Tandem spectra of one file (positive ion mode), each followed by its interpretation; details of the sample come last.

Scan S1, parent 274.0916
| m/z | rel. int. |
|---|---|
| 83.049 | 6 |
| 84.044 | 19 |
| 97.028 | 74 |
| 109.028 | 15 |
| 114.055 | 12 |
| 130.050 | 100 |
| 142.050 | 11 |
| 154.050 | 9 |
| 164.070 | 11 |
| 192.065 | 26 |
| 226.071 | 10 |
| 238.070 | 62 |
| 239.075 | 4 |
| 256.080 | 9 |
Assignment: The ion is C11H16NO7+. Estimated probability 0.99. Elutes at 1.6 min.
Annotated peaks: 83.049 C5H7O+ | 84.044 C4H6NO+ | 97.028 C5H5O2+ | 109.028 C6H5O2+ | 114.055 C5H8NO2+ | 130.050 C5H8NO3+ | 142.050 C6H8NO3+ | 154.050 C7H8NO3+ | 164.070 C9H10NO2+ | 192.065 C10H10NO3+ | 226.071 C10H12NO5+ | 238.070 C11H12NO5+
Structure candidates for C11H17NO8 [M+H-H2O]+, most likely first: N-Fructosyl pyroglutamate, O=C(O)C1CCC(=O)N1CC1(O)OC(CO)C(O)C1O 0.12 | O=C(O)C1CCC(=O)N1CC1(O)OCC(O)C(O)C1O 0.07 | O=C(CN1C(=O)CCC1C(=O)O)C(O)C(O)C(O)CO 0.04 | not listed 0.77

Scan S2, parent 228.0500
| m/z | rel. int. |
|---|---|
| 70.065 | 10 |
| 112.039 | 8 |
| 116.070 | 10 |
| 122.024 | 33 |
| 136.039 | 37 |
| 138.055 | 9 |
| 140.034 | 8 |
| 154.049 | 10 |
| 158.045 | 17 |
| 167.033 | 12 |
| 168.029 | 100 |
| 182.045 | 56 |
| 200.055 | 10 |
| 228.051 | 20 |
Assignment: Ion C9H10NO6+, likely [M+H]+ of C9H9NO6; structure open. Estimated probability 0.82. Elutes at 1.6 min.
Annotated peaks: 112.039 C5H6NO2+ | 122.024 C6H4NO2+ | 136.039 C7H6NO2+ | 138.055 C7H8NO2+ | 140.034 C6H6NO3+ | 154.049 C7H8NO3+ | 158.045 C6H8NO4+ | 167.033 C8H7O4+ | 168.029 C7H6NO4+ | 182.045 C8H8NO4+ | 200.055 C8H10NO5+ | 228.051 C9H10NO6+ (precursor)

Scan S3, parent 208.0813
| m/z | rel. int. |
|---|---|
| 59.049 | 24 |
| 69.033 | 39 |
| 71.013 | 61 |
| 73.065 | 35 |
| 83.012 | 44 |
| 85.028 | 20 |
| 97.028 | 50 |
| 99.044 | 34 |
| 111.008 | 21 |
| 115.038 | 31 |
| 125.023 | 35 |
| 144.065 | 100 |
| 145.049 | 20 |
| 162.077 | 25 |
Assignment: The ion is C7H14NO6+. Estimated probability 0.99. Elutes at 1.6 min.
Annotated peaks: 59.049 C3H7O+ | 69.033 C4H5O+ | 71.013 C3H3O2+ | 73.065 C4H9O+ | 83.012 C4H3O2+ | 85.028 C4H5O2+ | 97.028 C5H5O2+ | 99.044 C5H7O2+ | 111.008 C5H3O3+ | 115.038 C5H7O3+ | 125.023 C6H5O3+ | 145.049 C6H9O4+ | 162.077 C6H12NO4+

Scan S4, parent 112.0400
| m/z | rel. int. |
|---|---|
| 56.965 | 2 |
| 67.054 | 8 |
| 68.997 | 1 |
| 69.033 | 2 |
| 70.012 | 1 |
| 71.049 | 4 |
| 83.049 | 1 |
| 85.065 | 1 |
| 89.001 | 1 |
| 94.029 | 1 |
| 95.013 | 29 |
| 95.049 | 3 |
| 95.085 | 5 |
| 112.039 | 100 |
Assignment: The ion is C5H6NO2+. Estimated probability 0.90. Elutes at 1.7 min.
Annotated peaks: 68.997 C3HO2+ | 69.033 C4H5O+ | 94.029 C5H4NO+ | 95.013 C5H3O2+ | 112.039 C5H6NO2+ (precursor)

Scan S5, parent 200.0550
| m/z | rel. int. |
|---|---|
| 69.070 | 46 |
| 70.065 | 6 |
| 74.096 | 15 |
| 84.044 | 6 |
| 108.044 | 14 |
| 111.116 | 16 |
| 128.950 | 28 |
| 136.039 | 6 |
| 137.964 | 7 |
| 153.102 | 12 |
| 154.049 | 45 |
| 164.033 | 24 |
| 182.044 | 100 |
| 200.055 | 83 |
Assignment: The ion is C8H10NO5+. Estimated probability 0.99. Elutes at 1.7 min.
Annotated peaks: 69.070 C5H9+ | 70.065 C4H8N+ | 84.044 C4H6NO+ | 108.044 C6H6NO+ | 136.039 C7H6NO2+ | 154.049 C7H8NO3+ | 164.033 C8H6NO3+ | 182.044 C8H8NO4+ | 200.055 C8H10NO5+ (precursor)

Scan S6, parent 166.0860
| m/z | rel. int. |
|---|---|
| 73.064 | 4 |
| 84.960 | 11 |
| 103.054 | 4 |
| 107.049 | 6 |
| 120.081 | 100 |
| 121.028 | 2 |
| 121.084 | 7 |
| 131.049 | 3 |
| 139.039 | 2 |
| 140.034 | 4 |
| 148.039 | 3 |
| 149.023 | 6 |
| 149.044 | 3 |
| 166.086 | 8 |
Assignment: The ion is C9H12NO2+. Estimated probability 1.00. Elutes at 1.7 min.
Annotated peaks: 107.049 C7H7O+ | 120.081 C8H10N+ | 166.086 C9H12NO2+ (precursor)

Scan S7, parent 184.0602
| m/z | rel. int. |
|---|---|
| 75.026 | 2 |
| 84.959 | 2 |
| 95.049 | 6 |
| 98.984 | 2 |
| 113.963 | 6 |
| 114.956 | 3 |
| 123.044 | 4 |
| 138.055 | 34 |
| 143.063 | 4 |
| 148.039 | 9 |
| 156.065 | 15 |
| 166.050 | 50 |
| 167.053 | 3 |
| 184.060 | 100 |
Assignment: Ion C8H10NO4+, likely [M+H]+ of C8H9NO4; structure open. Estimated probability 0.98. Elutes at 1.7 min.
Annotated peaks: 95.049 C6H7O+ | 123.044 C7H7O2+ | 138.055 C7H8NO2+ | 148.039 C8H6NO2+ | 156.065 C7H10NO3+ | 166.050 C8H8NO3+ | 184.060 C8H10NO4+ (precursor)

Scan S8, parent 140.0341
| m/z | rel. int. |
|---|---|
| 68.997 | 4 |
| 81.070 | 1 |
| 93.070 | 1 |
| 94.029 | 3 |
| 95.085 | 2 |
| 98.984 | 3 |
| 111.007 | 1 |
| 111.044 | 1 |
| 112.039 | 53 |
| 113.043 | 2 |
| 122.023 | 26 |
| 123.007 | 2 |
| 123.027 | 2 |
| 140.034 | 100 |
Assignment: The ion is C6H6NO3+. Estimated probability 1.00. Elutes at 1.8 min.
Annotated peaks: 68.997 C3HO2+ | 94.029 C5H4NO+ | 112.039 C5H6NO2+ | 122.023 C6H4NO2+ | 140.034 C6H6NO3+ (precursor)

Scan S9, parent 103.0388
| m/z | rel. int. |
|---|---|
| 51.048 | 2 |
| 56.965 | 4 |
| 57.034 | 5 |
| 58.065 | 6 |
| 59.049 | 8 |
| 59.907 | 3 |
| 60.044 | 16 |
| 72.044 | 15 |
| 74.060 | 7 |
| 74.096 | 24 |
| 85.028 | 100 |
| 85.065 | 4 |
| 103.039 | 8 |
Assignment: Ion C4H7O3+, likely [M+H]+ of C4H6O3; structure open. Estimated probability 0.96. Elutes at 1.8 min.
Annotated peaks: 57.034 C3H5O+ | 59.049 C3H7O+ | 85.028 C4H5O2+ | 103.039 C4H7O3+ (precursor)
Structure candidates for C4H6O3 [M+H]+, most likely first: Acetoacetic acid, CC(=O)CC(=O)O 0.29 | T-HCA, O=C(O)C=CCO 0.08 | not listed 0.63

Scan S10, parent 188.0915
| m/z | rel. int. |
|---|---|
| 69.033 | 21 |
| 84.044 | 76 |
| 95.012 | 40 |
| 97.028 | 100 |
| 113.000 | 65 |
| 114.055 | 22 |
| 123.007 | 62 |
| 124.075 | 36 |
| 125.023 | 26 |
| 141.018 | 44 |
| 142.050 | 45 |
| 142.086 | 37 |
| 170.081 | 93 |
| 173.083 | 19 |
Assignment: Ion C8H14NO4+, likely [M+H]+ of C8H13NO4; structure open. Estimated probability 0.84. Elutes at 1.8 min.
Annotated peaks: 69.033 C4H5O+ | 84.044 C4H6NO+ | 95.012 C5H3O2+ | 97.028 C5H5O2+ | 114.055 C5H8NO2+ | 124.075 C7H10NO+ | 125.023 C6H5O3+ | 142.050 C6H8NO3+ | 142.086 C7H12NO2+ | 170.081 C8H12NO3+

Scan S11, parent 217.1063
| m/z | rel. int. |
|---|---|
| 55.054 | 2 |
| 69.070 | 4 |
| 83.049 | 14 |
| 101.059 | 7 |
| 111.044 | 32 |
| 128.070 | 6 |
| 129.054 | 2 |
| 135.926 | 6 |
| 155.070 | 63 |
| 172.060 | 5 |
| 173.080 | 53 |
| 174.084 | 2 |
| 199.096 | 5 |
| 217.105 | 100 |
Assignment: Unknown. Elutes at 1.8 min.

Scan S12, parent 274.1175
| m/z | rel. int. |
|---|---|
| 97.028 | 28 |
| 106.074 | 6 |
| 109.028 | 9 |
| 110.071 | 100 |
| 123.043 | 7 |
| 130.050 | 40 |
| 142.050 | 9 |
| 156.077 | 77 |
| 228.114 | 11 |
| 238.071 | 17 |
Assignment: Ion C14H16N3O3+, likely [M+H]+ of C14H15N3O3; structure open. Class: Carboxylic acids and derivatives. Estimated probability 0.94. Elutes at 1.9 min.
Annotated peaks: 97.028 C5H5O2+ | 109.028 C6H5O2+ | 110.071 C5H8N3+ | 123.043 C7H7O2+ | 130.050 C5H8NO3+ | 142.050 C6H8NO3+ | 156.077 C6H10N3O2+

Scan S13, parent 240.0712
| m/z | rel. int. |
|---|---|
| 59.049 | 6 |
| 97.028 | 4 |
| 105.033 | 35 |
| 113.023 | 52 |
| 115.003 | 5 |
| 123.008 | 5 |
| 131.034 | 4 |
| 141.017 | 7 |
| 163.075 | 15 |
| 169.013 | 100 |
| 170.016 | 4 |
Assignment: Ion C7H14NO8+, likely [M+NH4]+ of C7H10O8; structure open. Estimated probability 0.92. Elutes at 1.9 min.
Annotated peaks: 59.049 C3H7O+ | 97.028 C5H5O2+ | 113.023 C5H5O3+ | 115.003 C4H3O4+ | 131.034 C5H7O4+ | 141.017 C6H5O4+ | 169.013 C7H5O5+
Structure candidates for C7H10O8 [M+NH4]+, most likely first: 3,4,5-trihydroxyoxane-2,6-dicarboxylic acid, O=C(O)C1OC(C(=O)O)C(O)C(O)C1O 0.11 | 3-Deoxy-lyxo-heptulosaric acid, O=C(O)C1OC(O)(C(=O)O)CC(O)C1O 0.04 | O=C(O)C1OC(O)C(O)C(O)C1C(=O)O (in silico) 0.03 | 2,3,4-trihydroxy-6-oxoheptanedioic acid, O=C(O)C(=O)CC(O)C(O)C(O)C(=O)O 0.03 | not listed 0.79

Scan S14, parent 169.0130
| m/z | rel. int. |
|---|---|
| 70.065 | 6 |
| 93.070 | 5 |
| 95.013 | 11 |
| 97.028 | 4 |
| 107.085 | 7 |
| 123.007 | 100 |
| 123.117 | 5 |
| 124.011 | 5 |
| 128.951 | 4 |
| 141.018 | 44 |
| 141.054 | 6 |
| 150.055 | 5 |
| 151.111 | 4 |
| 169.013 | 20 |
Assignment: The ion is C7H5O5+. Another ion of the same compound would help confirm this. Estimated probability 0.98. Elutes at 1.9 min.
Annotated peaks: 95.013 C5H3O2+ | 97.028 C5H5O2+ | 141.018 C6H5O4+ | 169.013 C7H5O5+ (precursor)

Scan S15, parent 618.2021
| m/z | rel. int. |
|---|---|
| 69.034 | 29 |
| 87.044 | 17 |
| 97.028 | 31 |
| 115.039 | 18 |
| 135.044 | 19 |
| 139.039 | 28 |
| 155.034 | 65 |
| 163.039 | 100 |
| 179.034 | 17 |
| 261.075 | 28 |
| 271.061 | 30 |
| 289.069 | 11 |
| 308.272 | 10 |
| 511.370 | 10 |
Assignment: The ion is C26H36NO16+. Estimated probability 1.00. Elutes at 2.0 min.
Annotated peaks: 69.034 C4H5O+ | 87.044 C4H7O2+ | 97.028 C5H5O2+ | 115.039 C5H7O3+ | 135.044 C8H7O2+ | 139.039 C7H7O3+ | 155.034 C7H7O4+ | 163.039 C9H7O3+ | 179.034 C9H7O4+ | 261.075 C14H13O5+

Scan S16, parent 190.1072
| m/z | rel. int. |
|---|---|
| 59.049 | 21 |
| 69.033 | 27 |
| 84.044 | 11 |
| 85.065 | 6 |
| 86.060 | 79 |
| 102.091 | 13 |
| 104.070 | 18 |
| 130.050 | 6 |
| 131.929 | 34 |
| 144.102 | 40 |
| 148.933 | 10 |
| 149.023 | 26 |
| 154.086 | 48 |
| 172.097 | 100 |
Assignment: The ion is C8H16NO4+. Estimated probability 1.00. Elutes at 2.0 min.
Annotated peaks: 59.049 C3H7O+ | 69.033 C4H5O+ | 84.044 C4H6NO+ | 85.065 C5H9O+ | 86.060 C4H8NO+ | 102.091 C5H12NO+ | 104.070 C4H10NO2+ | 130.050 C5H8NO3+ | 144.102 C7H14NO2+ | 154.086 C8H12NO2+ | 172.097 C8H14NO3+

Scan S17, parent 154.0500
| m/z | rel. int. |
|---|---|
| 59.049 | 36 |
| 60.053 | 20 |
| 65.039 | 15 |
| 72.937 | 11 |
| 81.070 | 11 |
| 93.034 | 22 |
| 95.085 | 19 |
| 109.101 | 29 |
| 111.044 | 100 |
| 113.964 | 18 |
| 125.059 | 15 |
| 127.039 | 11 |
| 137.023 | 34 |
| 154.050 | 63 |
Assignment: The ion is C7H8NO3+. Class: Benzene and substituted derivatives. Estimated probability 1.00. Elutes at 2.0 min.
Annotated peaks: 65.039 C5H5+ | 93.034 C6H5O+ | 111.044 C6H7O2+ | 127.039 C6H7O3+ | 137.023 C7H5O3+ | 154.050 C7H8NO3+ (precursor)

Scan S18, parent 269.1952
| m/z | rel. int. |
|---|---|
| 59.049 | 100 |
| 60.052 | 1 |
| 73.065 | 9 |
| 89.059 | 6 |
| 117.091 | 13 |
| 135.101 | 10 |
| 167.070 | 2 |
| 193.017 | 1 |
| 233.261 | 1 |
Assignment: The ion is C12H29O6+. Estimated probability 0.98. Elutes at 2.1 min.
Annotated peaks: 59.049 C3H7O+ | 73.065 C4H9O+ | 89.059 C4H9O2+ | 117.091 C6H13O2+ | 135.101 C6H15O3+

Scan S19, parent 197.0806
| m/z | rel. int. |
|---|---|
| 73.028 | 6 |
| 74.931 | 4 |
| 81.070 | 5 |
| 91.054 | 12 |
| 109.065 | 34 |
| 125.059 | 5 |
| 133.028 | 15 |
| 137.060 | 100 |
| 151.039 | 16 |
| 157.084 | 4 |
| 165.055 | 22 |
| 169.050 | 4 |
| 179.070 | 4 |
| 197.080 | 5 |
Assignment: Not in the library, but it fragments like 1-(2,4-dihydroxy-5-methylphenyl)-2-(4-methylphenoxy)ethanone (Cc1ccc(OCC(=O)c2cc(C)c(O)cc2O)cc1) offset by -76.0313 = -C6H4. So [M+H]+ of C10H12O4. The link is tentative. Elutes at 2.1 min.
Annotated peaks: 73.028 C3H5O2+ | 81.070 C6H9+ | 91.054 C7H7+ | 109.065 C7H9O+ | 125.059 C7H9O2+ | 137.060 C8H9O2+ | 151.039 C8H7O3+ | 165.055 C9H9O3+ | 179.070 C10H11O3+ | 197.080 C10H13O4+ (precursor)

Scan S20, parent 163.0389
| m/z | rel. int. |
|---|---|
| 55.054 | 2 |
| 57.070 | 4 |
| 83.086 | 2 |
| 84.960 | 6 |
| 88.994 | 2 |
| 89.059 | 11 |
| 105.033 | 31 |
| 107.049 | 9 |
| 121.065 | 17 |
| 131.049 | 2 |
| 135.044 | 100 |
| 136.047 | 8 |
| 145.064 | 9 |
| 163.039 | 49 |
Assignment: The ion is C9H7O3+. Estimated probability 1.00. Elutes at 2.1 min.
Annotated peaks: 105.033 C7H5O+ | 107.049 C7H7O+ | 135.044 C8H7O2+ | 163.039 C9H7O3+ (precursor)

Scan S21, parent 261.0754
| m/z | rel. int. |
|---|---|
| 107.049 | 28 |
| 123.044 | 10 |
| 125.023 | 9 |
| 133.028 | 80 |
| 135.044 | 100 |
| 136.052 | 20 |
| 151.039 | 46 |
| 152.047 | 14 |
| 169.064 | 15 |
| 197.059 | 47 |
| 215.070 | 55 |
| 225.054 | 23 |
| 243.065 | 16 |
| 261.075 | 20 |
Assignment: The ion is C14H13O5+. Estimated probability 1.00. Elutes at 2.1 min.
Annotated peaks: 107.049 C7H7O+ | 123.044 C7H7O2+ | 125.023 C6H5O3+ | 133.028 C8H5O2+ | 135.044 C8H7O2+ | 136.052 C8H8O2+• | 151.039 C8H7O3+ | 152.047 C8H8O3+• | 169.064 C12H9O+ | 197.059 C13H9O2+ | 215.070 C13H11O3+ | 225.054 C14H9O3+ | 243.065 C14H11O4+ | 261.075 C14H13O5+ (precursor)

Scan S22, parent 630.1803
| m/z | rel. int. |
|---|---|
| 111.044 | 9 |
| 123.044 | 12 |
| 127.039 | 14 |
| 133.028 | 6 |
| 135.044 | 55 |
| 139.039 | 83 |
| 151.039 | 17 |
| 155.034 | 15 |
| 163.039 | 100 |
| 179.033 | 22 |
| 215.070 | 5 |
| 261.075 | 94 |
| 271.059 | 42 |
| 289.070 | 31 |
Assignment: Ion C30H32NO14+, likely [M+NH4]+ of C30H28O14; structure open. Estimated probability 0.93. Elutes at 2.2 min.
Annotated peaks: 111.044 C6H7O2+ | 123.044 C7H7O2+ | 127.039 C6H7O3+ | 133.028 C8H5O2+ | 135.044 C8H7O2+ | 139.039 C7H7O3+ | 151.039 C8H7O3+ | 155.034 C7H7O4+ | 163.039 C9H7O3+ | 179.033 C9H7O4+ | 215.070 C13H11O3+ | 261.075 C14H13O5+ | 271.059 C15H11O5+ | 289.070 C15H13O6+

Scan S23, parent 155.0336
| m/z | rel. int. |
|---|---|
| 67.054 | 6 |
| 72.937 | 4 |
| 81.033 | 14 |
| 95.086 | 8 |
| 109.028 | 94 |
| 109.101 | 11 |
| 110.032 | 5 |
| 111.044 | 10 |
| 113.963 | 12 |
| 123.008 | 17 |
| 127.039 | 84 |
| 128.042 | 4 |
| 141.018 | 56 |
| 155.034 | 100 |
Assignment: The ion is C7H7O4+. Estimated probability 1.00. Possibly an in-source product of S22. Elutes at 2.2 min.
Annotated peaks: 67.054 C5H7+ | 81.033 C5H5O+ | 109.028 C6H5O2+ | 111.044 C6H7O2+ | 127.039 C6H7O3+ | 141.018 C6H5O4+ | 155.034 C7H7O4+ (precursor)

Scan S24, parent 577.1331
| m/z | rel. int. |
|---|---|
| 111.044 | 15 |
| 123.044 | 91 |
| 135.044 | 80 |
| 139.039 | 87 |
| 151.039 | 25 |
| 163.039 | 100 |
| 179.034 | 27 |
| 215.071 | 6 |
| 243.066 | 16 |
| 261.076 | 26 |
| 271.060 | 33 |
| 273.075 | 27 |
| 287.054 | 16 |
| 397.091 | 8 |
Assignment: The ion is C30H25O12+. Estimated probability 0.99. Elutes at 2.2 min.
Annotated peaks: 111.044 C6H7O2+ | 123.044 C7H7O2+ | 135.044 C8H7O2+ | 139.039 C7H7O3+ | 151.039 C8H7O3+ | 163.039 C9H7O3+ | 179.034 C9H7O4+ | 215.071 C13H11O3+ | 243.066 C14H11O4+ | 261.076 C14H13O5+ | 271.060 C15H11O5+ | 273.075 C15H13O5+ | 287.054 C15H11O6+ | 397.091 C21H17O8+

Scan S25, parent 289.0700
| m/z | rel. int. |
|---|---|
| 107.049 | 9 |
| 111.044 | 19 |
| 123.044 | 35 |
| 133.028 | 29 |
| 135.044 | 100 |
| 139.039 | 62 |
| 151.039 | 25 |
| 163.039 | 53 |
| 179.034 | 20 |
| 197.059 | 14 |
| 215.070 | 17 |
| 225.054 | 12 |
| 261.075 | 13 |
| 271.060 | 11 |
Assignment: The ion is C15H13O6+. Estimated probability 1.00. May be an in-source fragment of S22. Elutes at 2.2 min.
Annotated peaks: 107.049 C7H7O+ | 111.044 C6H7O2+ | 123.044 C7H7O2+ | 133.028 C8H5O2+ | 135.044 C8H7O2+ | 139.039 C7H7O3+ | 151.039 C8H7O3+ | 163.039 C9H7O3+ | 179.034 C9H7O4+ | 197.059 C13H9O2+ | 215.070 C13H11O3+ | 225.054 C14H9O3+ | 261.075 C14H13O5+ | 271.060 C15H11O5+

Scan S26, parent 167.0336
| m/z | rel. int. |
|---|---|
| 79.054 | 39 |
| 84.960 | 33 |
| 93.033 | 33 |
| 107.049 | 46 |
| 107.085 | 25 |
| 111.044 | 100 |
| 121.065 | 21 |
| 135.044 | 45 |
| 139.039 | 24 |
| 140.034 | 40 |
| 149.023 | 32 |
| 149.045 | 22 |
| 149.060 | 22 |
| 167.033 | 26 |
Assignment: The ion is C8H7O4+. Estimated probability 1.00. Elutes at 2.2 min.
Annotated peaks: 79.054 C6H7+ | 93.033 C6H5O+ | 111.044 C6H7O2+ | 139.039 C7H7O3+ | 149.023 C8H5O3+ | 167.033 C8H7O4+ (precursor)
Structure candidates, most likely first: 3,4-Dihydroxymandelic acid, O=C(O)C(O)c1ccc(O)c(O)c1 as [M+H-H2O]+ 0.21 | (4-formyl-2-hydroxyphenyl) formate, O=COc1ccc(C=O)cc1O as [M+H]+ 0.03 | not listed 0.76

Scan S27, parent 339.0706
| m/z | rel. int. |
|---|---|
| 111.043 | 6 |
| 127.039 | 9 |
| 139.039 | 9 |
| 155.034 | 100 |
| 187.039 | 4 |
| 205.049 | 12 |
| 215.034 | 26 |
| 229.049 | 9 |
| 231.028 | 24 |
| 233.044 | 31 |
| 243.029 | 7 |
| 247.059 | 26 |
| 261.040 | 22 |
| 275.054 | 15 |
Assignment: Ion C15H15O9+, likely [M+H]+ of C15H14O9; structure open. Estimated probability 0.86. Elutes at 2.3 min.
Annotated peaks: 111.043 C6H7O2+ | 127.039 C6H7O3+ | 139.039 C7H7O3+ | 155.034 C7H7O4+ | 187.039 C11H7O3+ | 205.049 C11H9O4+ | 215.034 C12H7O4+ | 229.049 C13H9O4+ | 231.028 C12H7O5+ | 233.044 C12H9O5+ | 243.029 C13H7O5+ | 247.059 C13H11O5+ | 261.040 C13H9O6+ | 275.054 C14H11O6+

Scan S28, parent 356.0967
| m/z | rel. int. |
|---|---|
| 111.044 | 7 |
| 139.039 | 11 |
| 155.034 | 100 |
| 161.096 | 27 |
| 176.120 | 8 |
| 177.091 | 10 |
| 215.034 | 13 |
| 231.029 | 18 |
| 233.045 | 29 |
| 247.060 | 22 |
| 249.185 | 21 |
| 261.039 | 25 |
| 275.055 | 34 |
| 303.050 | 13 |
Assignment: Ion C15H18NO9+, likely [M+NH4]+ of C15H14O9; structure open. Estimated probability 0.99. Elutes at 2.3 min.
Annotated peaks: 111.044 C6H7O2+ | 139.039 C7H7O3+ | 155.034 C7H7O4+ | 161.096 C11H13O+ | 177.091 C11H13O2+ | 215.034 C12H7O4+ | 231.029 C12H7O5+ | 233.045 C12H9O5+ | 247.060 C13H11O5+ | 261.039 C13H9O6+ | 275.055 C14H11O6+ | 303.050 C15H11O7+

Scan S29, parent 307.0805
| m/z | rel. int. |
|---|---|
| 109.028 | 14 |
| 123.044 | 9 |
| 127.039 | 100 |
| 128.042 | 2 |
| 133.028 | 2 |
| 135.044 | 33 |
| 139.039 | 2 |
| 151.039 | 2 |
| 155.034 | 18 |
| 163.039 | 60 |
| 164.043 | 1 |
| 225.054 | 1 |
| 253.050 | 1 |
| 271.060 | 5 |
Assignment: The ion is C15H15O7+. Estimated probability 1.00. Elutes at 2.3 min.
Annotated peaks: 109.028 C6H5O2+ | 123.044 C7H7O2+ | 127.039 C6H7O3+ | 135.044 C8H7O2+ | 155.034 C7H7O4+ | 163.039 C9H7O3+ | 271.060 C15H11O5+

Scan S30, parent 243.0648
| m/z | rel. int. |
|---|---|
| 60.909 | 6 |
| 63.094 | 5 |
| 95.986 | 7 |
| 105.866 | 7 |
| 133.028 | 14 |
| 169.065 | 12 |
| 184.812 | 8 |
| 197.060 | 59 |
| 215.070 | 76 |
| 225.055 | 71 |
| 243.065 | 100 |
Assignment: The ion is C14H11O4+. Estimated probability 1.00. Elutes at 2.3 min.
Annotated peaks: 133.028 C8H5O2+ | 169.065 C12H9O+ | 197.060 C13H9O2+ | 215.070 C13H11O3+ | 225.055 C14H9O3+ | 243.065 C14H11O4+ (precursor)

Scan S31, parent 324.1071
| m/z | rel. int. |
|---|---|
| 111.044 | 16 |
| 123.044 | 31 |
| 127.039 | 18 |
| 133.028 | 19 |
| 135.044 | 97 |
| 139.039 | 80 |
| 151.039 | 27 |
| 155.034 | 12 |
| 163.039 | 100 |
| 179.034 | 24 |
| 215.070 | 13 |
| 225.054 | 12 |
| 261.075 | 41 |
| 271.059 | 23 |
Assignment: Ion C15H18NO7+, likely [M+NH4]+ of C15H14O7; structure open. Estimated probability 0.99. Elutes at 2.5 min.
Annotated peaks: 111.044 C6H7O2+ | 123.044 C7H7O2+ | 127.039 C6H7O3+ | 133.028 C8H5O2+ | 135.044 C8H7O2+ | 139.039 C7H7O3+ | 151.039 C8H7O3+ | 155.034 C7H7O4+ | 163.039 C9H7O3+ | 179.034 C9H7O4+ | 215.070 C13H11O3+ | 225.054 C14H9O3+ | 261.075 C14H13O5+ | 271.059 C15H11O5+

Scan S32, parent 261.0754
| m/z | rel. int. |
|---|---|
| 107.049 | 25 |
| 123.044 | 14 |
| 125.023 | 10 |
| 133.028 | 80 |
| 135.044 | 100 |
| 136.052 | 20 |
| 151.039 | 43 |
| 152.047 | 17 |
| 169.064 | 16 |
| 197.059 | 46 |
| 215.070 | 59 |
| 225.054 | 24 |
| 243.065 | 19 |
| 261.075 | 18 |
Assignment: The ion is C14H13O5+. Class: Stilbenes. Estimated probability 1.00. May be an in-source fragment of S31. Elutes at 2.5 min.
Annotated peaks: 107.049 C7H7O+ | 123.044 C7H7O2+ | 125.023 C6H5O3+ | 133.028 C8H5O2+ | 135.044 C8H7O2+ | 136.052 C8H8O2+• | 151.039 C8H7O3+ | 152.047 C8H8O3+• | 169.064 C12H9O+ | 197.059 C13H9O2+ | 215.070 C13H11O3+ | 225.054 C14H9O3+ | 243.065 C14H11O4+ | 261.075 C14H13O5+ (precursor)

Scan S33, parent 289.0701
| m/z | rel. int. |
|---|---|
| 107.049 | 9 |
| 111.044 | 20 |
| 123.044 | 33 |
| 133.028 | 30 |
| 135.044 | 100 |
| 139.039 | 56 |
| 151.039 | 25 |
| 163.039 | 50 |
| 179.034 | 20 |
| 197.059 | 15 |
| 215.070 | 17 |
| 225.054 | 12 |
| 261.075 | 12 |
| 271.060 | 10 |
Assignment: The ion is C15H13O6+. Estimated probability 1.00. Elutes at 2.6 min.
Annotated peaks: 107.049 C7H7O+ | 111.044 C6H7O2+ | 123.044 C7H7O2+ | 133.028 C8H5O2+ | 135.044 C8H7O2+ | 139.039 C7H7O3+ | 151.039 C8H7O3+ | 163.039 C9H7O3+ | 179.034 C9H7O4+ | 197.059 C13H9O2+ | 215.070 C13H11O3+ | 225.054 C14H9O3+ | 261.075 C14H13O5+ | 271.060 C15H11O5+

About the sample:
Listed for the study as a whole: Bacteria, Fungi
MS platform: Q Exactive Plus
This injection: method: reverse phase LC-MS/MS, Q Exactive Plus; material: wood shavings extract; extract: 50% methanol soak
Project: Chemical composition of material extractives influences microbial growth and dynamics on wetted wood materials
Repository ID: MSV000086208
